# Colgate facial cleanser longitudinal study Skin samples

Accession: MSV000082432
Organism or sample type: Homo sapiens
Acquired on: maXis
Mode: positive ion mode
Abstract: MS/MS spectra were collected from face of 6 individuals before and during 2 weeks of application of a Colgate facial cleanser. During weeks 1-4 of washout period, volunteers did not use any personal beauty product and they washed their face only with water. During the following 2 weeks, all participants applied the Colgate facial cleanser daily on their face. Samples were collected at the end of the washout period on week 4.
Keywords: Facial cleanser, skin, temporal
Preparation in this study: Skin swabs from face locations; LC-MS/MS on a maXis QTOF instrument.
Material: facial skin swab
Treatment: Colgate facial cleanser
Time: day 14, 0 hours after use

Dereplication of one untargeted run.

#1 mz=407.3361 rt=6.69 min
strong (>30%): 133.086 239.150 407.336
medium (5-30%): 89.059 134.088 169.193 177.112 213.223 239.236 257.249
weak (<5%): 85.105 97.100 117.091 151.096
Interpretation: C22H46O6, [M+H]+: Laureth-5 or an isomer (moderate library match). CCCCCCCCCCCCOCCOCCOCCOCCOCCO Chain isomers are possible.

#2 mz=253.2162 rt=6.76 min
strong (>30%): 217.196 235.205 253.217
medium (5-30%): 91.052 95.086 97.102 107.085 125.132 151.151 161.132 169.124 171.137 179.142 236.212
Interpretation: Composition C16H29O2+; not identified further.

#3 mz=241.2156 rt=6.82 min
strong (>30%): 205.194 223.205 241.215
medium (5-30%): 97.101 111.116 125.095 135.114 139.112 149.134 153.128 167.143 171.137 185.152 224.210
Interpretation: Likely formula C15H28O2 ([M+H]+, ion C15H29O2+).

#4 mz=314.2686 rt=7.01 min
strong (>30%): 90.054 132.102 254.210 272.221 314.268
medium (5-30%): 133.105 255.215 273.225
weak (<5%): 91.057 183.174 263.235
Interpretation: Likely formula C18H35NO3 ([M+H]+, ion C18H36NO3+).
Chance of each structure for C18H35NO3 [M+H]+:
- propan-2-yl 2-[dodecanoyl(methyl)amino]acetate, CCCCCCCCCCCC(=O)N(C)CC(=O)OC(C)C, p=0.16
- other, p=0.84

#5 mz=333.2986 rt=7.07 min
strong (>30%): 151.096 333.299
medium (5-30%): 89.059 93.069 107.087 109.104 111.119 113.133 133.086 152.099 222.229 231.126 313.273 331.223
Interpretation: Likely formula C19H40O4 ([M+H]+, ion C19H41O4+).
Chance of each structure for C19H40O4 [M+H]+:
- 2-[2-(2-tridecoxyethoxy)ethoxy]ethanol, CCCCCCCCCCCCCOCCOCCOCCO, p=0.38
- 2-[2-(2-tridecan-5-yloxyethoxy)ethoxy]ethanol, CCCCCCCCC(CCCC)OCCOCCOCCO, p=0.03
- 2-[2-(2-tridecan-6-yloxyethoxy)ethoxy]ethanol, CCCCCCCC(CCCCC)OCCOCCOCCO, p=0.03
- other, p=0.56

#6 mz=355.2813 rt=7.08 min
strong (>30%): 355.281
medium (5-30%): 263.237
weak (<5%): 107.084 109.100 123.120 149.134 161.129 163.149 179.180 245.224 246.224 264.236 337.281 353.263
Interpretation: Composition C21H39O4+; not identified further.

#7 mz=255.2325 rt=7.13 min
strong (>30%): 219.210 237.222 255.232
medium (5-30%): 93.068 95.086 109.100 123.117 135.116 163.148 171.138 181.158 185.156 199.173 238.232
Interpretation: Composition C16H31O2+; not identified further. Likely class: Lactones.
Chance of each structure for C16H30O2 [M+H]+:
- 5-hexadecanolide, CCCCCCCCCCCC1CCCC(=O)O1, p=0.14
- 5-Dodecyldihydro-2(3H)-furanone, CCCCCCCCCCCCC1CCC(=O)O1, p=0.11
- other, p=0.75

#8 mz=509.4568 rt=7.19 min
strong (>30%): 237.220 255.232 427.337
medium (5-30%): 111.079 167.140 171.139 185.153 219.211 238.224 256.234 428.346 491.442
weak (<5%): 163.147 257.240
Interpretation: Composition C32H61O4+; not identified further.

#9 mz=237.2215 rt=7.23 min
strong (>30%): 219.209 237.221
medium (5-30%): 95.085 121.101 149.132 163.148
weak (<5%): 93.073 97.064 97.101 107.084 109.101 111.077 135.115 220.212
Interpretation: Composition C16H29O+; not identified further.

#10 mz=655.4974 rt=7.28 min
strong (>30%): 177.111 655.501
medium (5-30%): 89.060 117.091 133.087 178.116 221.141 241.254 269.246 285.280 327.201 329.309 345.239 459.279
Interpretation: Likely formula C34H70O11 ([M+H]+, ion C34H71O11+).
Chance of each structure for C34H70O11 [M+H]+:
- CCCCCCCCCCCCCCOCCOCCOCCOCCOCCOCCOCCOCCOCCOCCO, p=0.47
- other, p=0.53

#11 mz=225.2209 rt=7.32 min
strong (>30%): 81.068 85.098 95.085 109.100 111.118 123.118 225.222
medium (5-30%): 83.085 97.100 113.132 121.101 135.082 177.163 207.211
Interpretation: Composition C15H29O+; not identified further.

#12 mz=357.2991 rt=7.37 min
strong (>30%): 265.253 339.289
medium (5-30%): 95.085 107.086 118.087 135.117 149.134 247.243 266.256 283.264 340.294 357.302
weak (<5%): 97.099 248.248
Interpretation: C21H40O4, [M+H]+: MG 18:1 or an isomer (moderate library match).

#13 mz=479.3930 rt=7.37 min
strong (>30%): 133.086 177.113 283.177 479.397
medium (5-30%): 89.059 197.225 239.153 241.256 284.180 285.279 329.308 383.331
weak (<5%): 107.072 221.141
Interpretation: Likely formula C26H54O7 ([M+H]+, ion C26H55O7+). Likely class: Organooxygen compounds.
Chance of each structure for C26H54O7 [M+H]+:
- 3,6,9,12,15,18-Hexaoxadotriacontan-1-ol, CCCCCCCCCCCCCCOCCOCCOCCOCCOCCOCCO, p=0.47
- other, p=0.53

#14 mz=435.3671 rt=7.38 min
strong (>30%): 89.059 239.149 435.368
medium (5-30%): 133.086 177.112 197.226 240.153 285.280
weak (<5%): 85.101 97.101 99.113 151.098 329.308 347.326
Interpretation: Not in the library, but it fragments like Laureth-5 (CCCCCCCCCCCCOCCOCCOCCOCCOCCO) offset by +28.0313 = +C2H4. Likely C24H50O6, observed as [M+H]+. Probably C2H4 more (chain two carbons longer, or two methyls); the site is not known. The link is tentative.

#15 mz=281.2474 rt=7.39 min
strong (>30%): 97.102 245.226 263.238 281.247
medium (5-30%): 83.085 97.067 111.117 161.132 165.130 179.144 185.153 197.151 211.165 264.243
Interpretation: Composition C18H33O2+; not identified further.

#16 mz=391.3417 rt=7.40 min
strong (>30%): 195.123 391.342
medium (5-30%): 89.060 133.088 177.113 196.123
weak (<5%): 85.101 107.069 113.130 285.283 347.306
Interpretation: Likely formula C22H46O5 ([M+H]+, ion C22H47O5+). Likely class: Organooxygen compounds.
Chance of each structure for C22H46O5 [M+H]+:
- 2-[2-[2-(2-tetradecoxyethoxy)ethoxy]ethoxy]ethanol, CCCCCCCCCCCCCCOCCOCCOCCOCCO, p=0.48
- other, p=0.52

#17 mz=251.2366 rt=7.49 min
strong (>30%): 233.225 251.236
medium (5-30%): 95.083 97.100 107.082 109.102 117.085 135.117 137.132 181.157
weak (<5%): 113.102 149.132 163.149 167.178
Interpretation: Composition C17H31O+; not identified further.

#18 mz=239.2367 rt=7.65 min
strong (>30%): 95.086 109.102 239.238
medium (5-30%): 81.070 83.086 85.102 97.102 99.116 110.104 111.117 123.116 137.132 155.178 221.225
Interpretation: Composition C16H31O+; not identified further.

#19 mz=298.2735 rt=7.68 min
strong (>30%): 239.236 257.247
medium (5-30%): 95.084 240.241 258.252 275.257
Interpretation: Composition C18H36NO2+; not identified further.

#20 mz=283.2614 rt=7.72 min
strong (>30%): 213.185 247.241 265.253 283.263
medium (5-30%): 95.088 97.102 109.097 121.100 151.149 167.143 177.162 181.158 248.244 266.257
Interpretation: Composition C18H35O2+; not identified further.

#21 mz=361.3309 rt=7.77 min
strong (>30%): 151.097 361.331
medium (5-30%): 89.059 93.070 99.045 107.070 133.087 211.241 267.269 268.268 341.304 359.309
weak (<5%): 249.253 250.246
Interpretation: Likely formula C21H44O4 ([M+H]+, ion C21H45O4+).
Chance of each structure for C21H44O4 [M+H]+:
- 2-[2-(2-pentadecoxyethoxy)ethoxy]ethanol, CCCCCCCCCCCCCCCOCCOCCOCCO, p=0.41
- 2-[2-[2-(3,7,11-trimethyldodecoxy)ethoxy]ethoxy]ethanol, CC(C)CCCC(C)CCCC(C)CCOCCOCCOCCO, p=0.06
- other, p=0.53

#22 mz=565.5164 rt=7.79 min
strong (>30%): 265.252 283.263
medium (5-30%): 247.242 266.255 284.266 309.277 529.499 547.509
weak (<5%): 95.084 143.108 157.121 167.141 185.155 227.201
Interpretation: Composition C36H69O4+; not identified further. Likely class: Fatty Acyls.

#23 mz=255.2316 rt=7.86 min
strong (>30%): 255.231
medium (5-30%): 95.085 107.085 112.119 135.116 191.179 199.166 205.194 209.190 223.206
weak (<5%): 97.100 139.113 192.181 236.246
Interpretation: Composition C16H31O2+; not identified further.

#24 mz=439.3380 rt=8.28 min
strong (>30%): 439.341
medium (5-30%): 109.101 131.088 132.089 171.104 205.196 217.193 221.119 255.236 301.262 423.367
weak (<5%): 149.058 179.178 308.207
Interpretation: Not annotated.

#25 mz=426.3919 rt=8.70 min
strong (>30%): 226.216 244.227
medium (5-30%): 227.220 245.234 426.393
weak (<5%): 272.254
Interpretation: Likely formula C26H51NO3 ([M+H]+, ion C26H52NO3+).
Chance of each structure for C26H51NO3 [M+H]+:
- 2-(dodecanoylamino)ethyl dodecanoate, CCCCCCCCCCCC(=O)NCCOC(=O)CCCCCCCCCCC, p=0.14
- CCCCCCCCCCCC(=O)N(CCO)C(=O)CCCCCCCCCCC (in silico), p=0.08
- other, p=0.78

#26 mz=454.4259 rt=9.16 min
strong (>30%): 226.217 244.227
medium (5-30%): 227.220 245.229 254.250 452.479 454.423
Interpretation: Likely formula C28H55NO3 ([M+H]+, ion C28H56NO3+).
Chance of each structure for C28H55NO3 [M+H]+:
- CCCCCCCCCCCCCC(=O)OCCNC(=O)CCCCCCCCCCC (in silico), p=0.16
- N-dodecanoyl-N-(2-hydroxyethyl)tetradecanamide, CCCCCCCCCCCCCC(=O)N(CCO)C(=O)CCCCCCCCCCC, p=0.04
- other, p=0.80

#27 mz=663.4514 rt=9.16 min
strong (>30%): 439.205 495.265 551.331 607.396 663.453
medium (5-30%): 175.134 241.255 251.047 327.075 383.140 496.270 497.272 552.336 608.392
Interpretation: Formula C42H63O4P, ion [M+H]+. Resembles Tris(2,4-di-tert-butylphenyl)phosphate (CC(C)(C)c1ccc(OP(=O)(Oc2ccc(C(C)(C)C)cc2C(C)(C)C)Oc2ccc(C(C)(C)C)cc2C(C)(C)C)c(C(C)(C)C)c1) but not peak for peak; possibly an isomer.

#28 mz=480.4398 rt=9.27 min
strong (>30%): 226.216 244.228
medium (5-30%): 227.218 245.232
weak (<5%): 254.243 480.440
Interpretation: Composition C30H58NO3+; not identified further.

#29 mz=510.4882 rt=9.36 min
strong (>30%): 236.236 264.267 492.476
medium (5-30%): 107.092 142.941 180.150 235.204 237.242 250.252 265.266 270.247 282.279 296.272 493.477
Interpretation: Fragments are those of a ceramide. Mass fits Cer 32:1;O2, C32H63NO3, as [M+H]+. Only the total of carbons and double bonds is known.

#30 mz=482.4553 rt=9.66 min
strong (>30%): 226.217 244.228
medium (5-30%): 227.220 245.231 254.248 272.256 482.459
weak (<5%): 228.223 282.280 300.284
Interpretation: Likely formula C30H59NO3 ([M+H]+, ion C30H60NO3+).
Chance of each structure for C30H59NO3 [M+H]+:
- CCCCCCCCCCCCCCCC(=O)OCCNC(=O)CCCCCCCCCCC (in silico), p=0.16
- other, p=0.84
